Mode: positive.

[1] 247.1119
strong (>30%): 91.0543 [C7H7+] 115.0543 [C9H7+] 117.0699 [C9H9+] 124.0870 219.1172 [C17H15+] 229.1017 [C18H13+] 247.1115 [precursor]
medium (5-30%): 103.0543 [C8H7+] 105.0336 [C7H5O+] 109.0649 [C7H9O+] 119.0492 [C8H7O+] 129.0698 [C10H9+] 131.0493 [C9H7O+] 169.1011 183.1171 201.1269 229.1226 230.0893
ID: Ion formula C18H15O+; adduct and structure open. Eluted at 4.1 min.

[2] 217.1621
strong (>30%): 97.1012 [C7H13+] 217.1622 [precursor]
medium (5-30%): 77.0058 [C2H5OS+] 83.0857 [C6H11+] 85.1014 [C6H13+] 91.0213 [C3H7OS+] 97.0649 [C6H9O+] 111.1169 [C8H15+] 143.0703
weak (<5%): 95.0856 [C7H11+] 105.0336 109.1013 [C8H13+] 119.0526 [C5H11OS+] 143.0856 157.1015 161.0809 171.1169 199.1125
ID: Ion C12H25OS+, likely [M+H]+ of C12H24OS; structure open. Eluted at 4.1 min.

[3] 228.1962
strong (>30%): 81.0701 [C6H9+] 83.0857 [C6H11+] 95.0856 [C7H11+] 97.1013 [C7H13+] 109.1012 [C8H13+] 175.1482 [C13H19+] 193.1587 [C13H21O+] 228.1963 [precursor]
medium (5-30%): 90.0915 [C4H12NO+] 97.0649 [C6H9O+] 111.0806 [C7H11O+] 119.0856 [C9H11+] 123.1171 [C9H15+] 133.1012 [C10H13+] 147.1167 [C11H15+] 151.1482 [C11H19+] 163.9403 181.9507
ID: Ion formula C13H26NO2+; adduct and structure open. Likely class: Fatty Acyls. Eluted at 4.1 min.

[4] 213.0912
strong (>30%): 119.0492 [C8H7O+] 213.0910 [precursor]
medium (5-30%): 91.0543 [C7H7+] 95.0492 [C6H7O+] 105.0336 [C7H5O+] 107.0492 [C7H7O+] 129.0701 [C10H9+] 137.0598 [C8H9O2+] 157.0650 [C11H9O+] 157.1012 [C12H13+] 167.0857 [C13H11+] 185.0963 [C13H13O+] 195.0806 [C14H11O+] 198.0674
weak (<5%): 93.0699 [C7H9+] 97.0649 [C6H9O+] 107.0855 171.0804 [C12H11O+]
ID: Ion formula C14H13O2+; adduct and structure open. Eluted at 4.1 min.

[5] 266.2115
strong (>30%): 138.1277 [C9H16N+] 184.1333 [C10H18NO2+] 248.0790
medium (5-30%): 81.0700 [C6H9+] 91.0543 [C7H7+] 93.0699 [C7H9+] 100.1123 [C6H14N+] 121.1014 [C9H13+] 123.0803 161.1326 [C12H17+] 166.1226 [C10H16NO+] 171.1174 [C13H15+] 185.1325 [C14H17+] 195.1168 204.0889 213.1271 231.1386 266.2134 [precursor]
ID: Ion formula C16H28NO2+; adduct and structure open. Eluted at 4.1 min.

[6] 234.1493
strong (>30%): 107.0492 [C7H7O+] 128.1071 [C7H14NO+] 234.1491 [precursor]
medium (5-30%): 140.1071 [C8H14NO+]
weak (<5%): 79.0545 83.0857 152.0706
ID: Ion formula C14H20NO2+; adduct and structure open. Eluted at 4.1 min.

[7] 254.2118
strong (>30%): 100.1122 [C6H14N+] 109.1013 [C8H13+] 254.2117 [precursor]
medium (5-30%): 83.0857 [C6H11+] 155.1067 [C9H15O2+] 172.1333 [C9H18NO2+] 173.1174
weak (<5%): 81.0700 91.0543 93.0700 95.0856 100.0758 111.0804 119.0857 137.0962 159.1166 201.1274 219.1388
ID: Ion formula C15H28NO2+; adduct and structure open. Eluted at 4.1 min.

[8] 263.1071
strong (>30%): 103.0543 [C8H7+] 117.0699 [C9H9+] 131.0493 [C9H7O+] 133.0285 [C8H5O2+] 217.1015 [C17H13+] 245.0965 [C18H13O+] 248.0834 [C17H12O2+•] 263.1072 [precursor]
medium (5-30%): 91.0543 [C7H7+] 115.0543 [C9H7+] 135.0441 [C8H7O2+] 145.0648 [C10H9O+] 202.0777 203.0858 [C16H11+] 207.0809 [C15H11O+] 219.1170 [C17H15+] 227.0860 [C18H11+] 235.1120 [C17H15O+]
ID: Ion formula C18H15O2+; adduct and structure open. Eluted at 4.1 min.

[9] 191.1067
strong (>30%): 107.0492 [C7H7O+] 121.0648 [C8H9O+] 133.0648 [C9H9O+] 145.0649 [C10H9O+] 145.1012 [C11H13+] 147.0805 [C10H11O+] 149.0598 [C9H9O2+] 158.0728 [C11H10O+•] 173.0962 [C12H13O+] 191.1067 [precursor]
medium (5-30%): 105.0699 [C8H9+] 117.0698 [C9H9+] 123.0441 [C7H7O2+] 135.0441 [C8H7O2+] 144.0570 155.0856 [C12H11+] 161.0962 [C11H13O+] 163.1118 [C11H15O+]
ID: Ion formula C12H15O2+; adduct and structure open. Eluted at 4.1 min.

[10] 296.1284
strong (>30%): 131.0492 [C9H7O+] 219.0806 [C16H11O+] 261.0913 [C18H13O2+] 279.1019 [C18H15O3+]
medium (5-30%): 117.0699 [C9H9+] 135.0441 [C8H7O2+] 163.0391 [C9H7O3+] 195.1384 215.0859 [C17H11+] 233.0967 [C17H13O+] 243.0804 [C18H11O+]
weak (<5%): 107.0494 [C7H7O+] 133.0282 149.0598 205.1011 [C16H13+] 217.1013 226.8935 272.8365
ID: Ion formula C18H18NO3+; adduct and structure open. Eluted at 4.2 min.

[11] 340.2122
strong (>30%): 173.0962 [C12H13O+] 191.1067 [C12H15O2+]
medium (5-30%): 107.0492 [C7H7O+] 133.0648 [C9H9O+] 147.0805 [C10H11O+] 163.1118 [C11H15O+]
weak (<5%): 121.0648 137.0598 145.0649 [C10H9O+] 145.1013 149.0598 [C9H9O2+] 158.0727 161.0962 209.1172
ID: Ion formula C18H30NO5+; adduct and structure open. Eluted at 4.2 min.

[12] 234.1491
strong (>30%): 107.0492 [C7H7O+] 128.1070 [C7H14NO+] 140.1070 [C8H14NO+] 234.1490 [precursor]
weak (<5%): 79.0544 81.0702 83.0857 [C6H11+] 95.0856
ID: Ion formula C14H20NO2+; adduct and structure open. Eluted at 4.2 min.

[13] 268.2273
strong (>30%): 100.1121 [C6H14N+] 268.2273 [precursor]
medium (5-30%): 83.0857 [C6H11+] 123.1169 [C9H15+] 133.1012 [C10H13+] 187.1330
weak (<5%): 81.0701 [C6H9+] 93.0700 109.1015 111.0807 141.1278 151.1118 169.1224 186.1490
ID: Ion formula C16H30NO2+; adduct and structure open. Eluted at 4.2 min.

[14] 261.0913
strong (>30%): 261.0912 [precursor]
medium (5-30%): 129.0699 [C10H9+] 131.0857 133.0285 [C8H5O2+] 145.0284 [C9H5O2+] 205.1013 [C16H13+] 215.0857 [C17H11+] 233.0963 [C17H13O+] 243.0802 [C18H11O+]
weak (<5%): 91.0542 [C7H7+] 105.0701 115.0544 [C9H7+] 117.0698 131.0491 [C9H7O+] 202.0774 [C16H10+•] 216.1387 217.1012 [C17H13+] 243.1369
ID: Best ion formula, uncertain: C18H13O2+. Eluted at 4.3 min.

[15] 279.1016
strong (>30%): 233.0962 [C17H13O+] 261.0912 [C18H13O2+]
medium (5-30%): 91.0543 [C7H7+] 123.0805 133.1012 135.0441 [C8H7O2+] 205.1012 [C16H13+] 215.0858 [C17H11+] 233.0613 279.0996 [precursor]
weak (<5%): 79.0545 81.0701 [C6H9+] 93.0699 105.0701 109.0650 117.0699 131.0857 149.0234
ID: Ion formula C18H15O3+; adduct and structure open. Eluted at 4.3 min.

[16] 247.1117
strong (>30%): 91.0543 [C7H7+] 103.0543 [C8H7+] 131.0491 [C9H7O+] 219.1170 [C17H15+] 229.1013 [C18H13+] 247.1098 [precursor]
medium (5-30%): 115.0542 [C9H7+] 117.0699 [C9H9+] 119.0492 [C8H7O+] 129.0698 [C10H9+] 165.0481 191.0855 [C15H11+] 204.0934 228.0933
weak (<5%): 141.0698 178.0778 217.1014 [C17H13+] 232.0884
ID: Ion formula C18H15O+; adduct and structure open. Eluted at 4.4 min.

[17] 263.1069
strong (>30%): 245.0963 [C18H13O+] 263.1067 [precursor]
medium (5-30%): 91.0543 [C7H7+] 131.0492 [C9H7O+] 135.0440 [C8H7O2+] 136.0474 217.1014 [C17H13+] 227.0857 [C18H11+]
weak (<5%): 103.0542 105.0336 105.0700 131.0855 133.0282 133.0647 202.0774 228.0934 235.1121 244.0891
ID: Ion C18H15O2+, likely [M+H]+ of C18H14O2; structure open. Eluted at 4.4 min.

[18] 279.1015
strong (>30%): 105.0336 [C7H5O+] 215.0860 [C17H11+] 233.0964 [C17H13O+] 261.0912 [C18H13O2+]
medium (5-30%): 81.0702 [C6H9+] 91.0542 [C7H7+] 95.0856 107.0494 [C7H7O+] 121.1015 123.0805 131.0855 [C10H11+] 147.0440 [C9H7O2+] 149.0236 [C8H5O3+] 159.0805 [C11H11O+] 205.1010 [C16H13+] 217.1018 [C17H13+] 243.0807 [C18H11O+] 261.1266
ID: Ion formula C18H15O3+; adduct and structure open. Eluted at 4.4 min.

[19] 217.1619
strong (>30%): 217.1620 [precursor]
medium (5-30%): 77.0058 [C2H5OS+] 83.0857 [C6H11+] 85.1013 [C6H13+] 91.0212 [C3H7OS+] 97.1013 [C7H13+] 105.0337 111.1169 [C8H15+] 119.0527 [C5H11OS+] 133.0682 [C6H13OS+] 135.0636
weak (<5%): 109.1006 [C8H13+] 115.0581 [C6H11S+] 134.0601 147.0840 [C7H15OS+] 161.0990 [C8H17OS+] 167.1796 [C12H23+] 171.1164
ID: Ion C12H25OS+, likely [M+H]+ of C12H24OS; structure open. Eluted at 4.4 min.

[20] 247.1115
strong (>30%): 91.0543 [C7H7+] 115.0543 [C9H7+] 117.0699 [C9H9+] 219.1170 [C17H15+] 229.1014 [C18H13+] 247.1105 [precursor]
medium (5-30%): 103.0543 [C8H7+] 119.0492 [C8H7O+] 124.0870 131.0492 [C9H7O+] 165.0484 191.0856 [C15H11+] 204.0937 219.0838 228.0933
weak (<5%): 178.0776 217.1018 [C17H13+] 232.0882
ID: Ion formula C18H15O+; adduct and structure open. Eluted at 4.5 min.

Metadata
Organism: Marinobacter
Instrument: Q Exactive
Study design: Small molecules were examined in the inhibitory zone of Marinobacter cultures. Cultures appear to be grown with and without 3 mM iron, with A and B series replicates, and compared by LC-MS/MS.
Preparation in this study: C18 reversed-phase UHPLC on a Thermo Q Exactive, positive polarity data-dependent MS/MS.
Sample: treatment: iron 3 mM
Study: Bacterial inhibitory zone exp 20190118
